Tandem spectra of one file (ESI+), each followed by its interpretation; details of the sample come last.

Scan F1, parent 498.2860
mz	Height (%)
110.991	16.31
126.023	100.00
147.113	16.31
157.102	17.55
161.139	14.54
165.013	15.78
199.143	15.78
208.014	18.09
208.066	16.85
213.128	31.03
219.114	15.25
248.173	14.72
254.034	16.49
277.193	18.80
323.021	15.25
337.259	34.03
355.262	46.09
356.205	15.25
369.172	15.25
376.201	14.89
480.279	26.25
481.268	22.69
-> Fragments: 355.262 C24H35O2+, 337.259 C17H37O6+, 213.128 C15H17O+, 126.023 C2H8NO3S+. The ion is C26H44NO6S+. Class: Steroids and steroid derivatives. tR 256 s.

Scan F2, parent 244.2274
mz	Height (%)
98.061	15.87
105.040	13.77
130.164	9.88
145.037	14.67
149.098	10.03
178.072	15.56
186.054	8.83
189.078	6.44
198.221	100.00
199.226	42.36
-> The ion is C14H30NO2+. Class: Carboxylic acids and derivatives. tR 297 s.
Structure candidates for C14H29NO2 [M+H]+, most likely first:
2-(7-methyloctylamino)pentanoic acid, CCCC(NCCCCCCC(C)C)C(=O)O 20%
3-methyl-2-(7-methyloctylamino)butanoic acid, CC(C)CCCCCCNC(C(=O)O)C(C)C 9%
2-(decylamino)butanoic acid, CCCCCCCCCCNC(CC)C(=O)O 5%
3-methyl-2-(nonylamino)butanoic acid, CCCCCCCCCNC(C(=O)O)C(C)C 4%
other 62%

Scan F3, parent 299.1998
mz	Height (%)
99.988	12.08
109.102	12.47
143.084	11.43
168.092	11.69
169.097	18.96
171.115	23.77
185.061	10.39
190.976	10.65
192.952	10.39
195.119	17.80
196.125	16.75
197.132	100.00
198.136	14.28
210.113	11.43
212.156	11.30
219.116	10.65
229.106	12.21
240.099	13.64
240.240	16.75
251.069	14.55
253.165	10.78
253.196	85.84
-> Main product ions: 253.196 C19H25+, 219.116 C17H15+, 197.132 C15H17+, 143.084 C11H11+, 109.102 C8H13+. The ion is C20H27O2+. tR 302 s.
Structure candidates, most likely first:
CC(C)c1ccc2c(c1)C=CC1C(C)(C(=O)O)CCCC21C as [M+H]+ 9%
CC(C)c1ccc2c(c1)C(O)CC1C(C)(C(=O)O)CCCC21C as [M+H-H2O]+ 7%
CC(C)c1ccc2c(c1)CC1OC(=O)C3(C)CCCC2(C)C13 as [M+H]+ 6%
other 78%

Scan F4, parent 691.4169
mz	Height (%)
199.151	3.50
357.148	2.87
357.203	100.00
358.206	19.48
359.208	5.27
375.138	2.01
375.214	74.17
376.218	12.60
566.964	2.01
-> The ion is C40H60NaO8+. tR 313 s.

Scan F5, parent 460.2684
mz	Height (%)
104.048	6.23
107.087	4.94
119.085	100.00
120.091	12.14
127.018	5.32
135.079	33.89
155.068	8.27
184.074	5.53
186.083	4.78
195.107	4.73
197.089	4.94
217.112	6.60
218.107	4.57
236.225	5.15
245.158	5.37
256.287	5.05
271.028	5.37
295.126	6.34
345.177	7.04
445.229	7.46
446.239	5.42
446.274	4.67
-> Peaks explained: 184.074 C12H10NO+, 135.079 C9H11O+, 119.085 C9H11+. The ion is C26H38NO6+. tR 325 s.

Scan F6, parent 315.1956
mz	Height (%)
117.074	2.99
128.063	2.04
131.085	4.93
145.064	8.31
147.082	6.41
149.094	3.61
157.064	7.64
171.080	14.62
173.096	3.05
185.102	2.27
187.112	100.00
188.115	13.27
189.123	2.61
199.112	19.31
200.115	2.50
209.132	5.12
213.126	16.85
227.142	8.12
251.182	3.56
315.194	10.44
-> Fragments: 213.126 C15H17O+, 199.112 C14H15O+, 187.112 C13H15O+, 171.080 C12H11O+. Putatively 1,4a-dimethyl-9-oxo-7-propan-2-yl-3,4,10,10a-tetrahydro-2H-phenanthrene-1-carboxylic acid (C20H26O3, [M+H]+): CC(C)c1ccc2c(c1)C(=O)CC1C(C)(C(=O)O)CCCC21C. Compound class: Prenol lipids. tR 352 s.

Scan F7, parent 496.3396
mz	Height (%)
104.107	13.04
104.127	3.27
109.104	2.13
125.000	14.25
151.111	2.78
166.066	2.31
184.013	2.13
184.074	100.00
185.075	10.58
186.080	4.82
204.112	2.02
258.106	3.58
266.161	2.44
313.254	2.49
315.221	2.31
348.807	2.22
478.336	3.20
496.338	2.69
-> Level 3: LPC 16:0 | C24H50NO7P | [M+H]+. tR 363 s.

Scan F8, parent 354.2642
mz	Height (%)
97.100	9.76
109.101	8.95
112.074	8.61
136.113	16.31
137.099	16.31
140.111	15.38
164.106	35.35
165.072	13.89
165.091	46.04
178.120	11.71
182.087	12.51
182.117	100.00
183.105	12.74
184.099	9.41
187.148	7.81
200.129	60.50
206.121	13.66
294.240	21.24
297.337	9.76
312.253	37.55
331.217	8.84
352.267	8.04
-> The ion is C20H36NO4+. tR 368 s.

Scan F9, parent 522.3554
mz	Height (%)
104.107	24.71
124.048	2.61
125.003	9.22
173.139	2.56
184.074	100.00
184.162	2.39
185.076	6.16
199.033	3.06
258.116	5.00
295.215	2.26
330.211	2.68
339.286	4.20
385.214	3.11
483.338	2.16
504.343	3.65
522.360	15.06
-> [M+H]+ of LPC 18:1, C26H52NO7P (rule-based lipid annotation). tR 372 s.

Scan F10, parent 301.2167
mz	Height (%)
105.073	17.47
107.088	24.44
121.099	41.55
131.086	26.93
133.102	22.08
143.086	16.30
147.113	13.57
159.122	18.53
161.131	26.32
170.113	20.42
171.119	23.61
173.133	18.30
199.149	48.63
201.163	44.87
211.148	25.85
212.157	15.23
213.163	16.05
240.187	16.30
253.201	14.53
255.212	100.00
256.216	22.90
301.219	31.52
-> The ion is C20H29O2+. tR 375 s.

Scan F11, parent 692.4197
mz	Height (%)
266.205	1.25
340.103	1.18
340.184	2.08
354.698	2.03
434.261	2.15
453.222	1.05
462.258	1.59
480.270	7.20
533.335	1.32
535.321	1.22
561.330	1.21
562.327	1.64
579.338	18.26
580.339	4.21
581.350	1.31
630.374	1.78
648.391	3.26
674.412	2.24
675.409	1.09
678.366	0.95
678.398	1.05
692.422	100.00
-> C33H59N5NaO9+; most likely C33H59N5O9 as [M+Na]+. No structure assigned. tR 388 s.
Structure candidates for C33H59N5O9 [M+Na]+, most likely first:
Stephensiolide I, CCCCCCCCCCCC(=O)NC1C(=O)NC(CO)C(=O)NC(CO)C(=O)NC(C(C)C)C(=O)NC(C(C)CC)C(=O)OC1C 41%
other 59%

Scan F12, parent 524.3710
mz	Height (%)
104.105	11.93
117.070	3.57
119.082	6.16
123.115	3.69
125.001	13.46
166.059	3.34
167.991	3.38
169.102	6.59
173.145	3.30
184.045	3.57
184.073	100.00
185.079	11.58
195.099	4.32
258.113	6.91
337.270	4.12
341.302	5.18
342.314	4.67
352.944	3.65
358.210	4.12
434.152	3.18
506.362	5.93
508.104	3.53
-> [M+H]+ of LPC 18:0, C26H54NO7P (rule-based lipid annotation). tR 395 s.

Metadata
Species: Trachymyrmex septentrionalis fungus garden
Instrument: maXis
Sample: extract: DCM:MeOH 2:1; material: fungus garden; method: C18 UHPLC, maXis Q-TOF ESI
Study: 20180213 NSF FGA metadata MassIVE
Tags: Fungus-growing Ants, Trachymyrmex septentrionalis
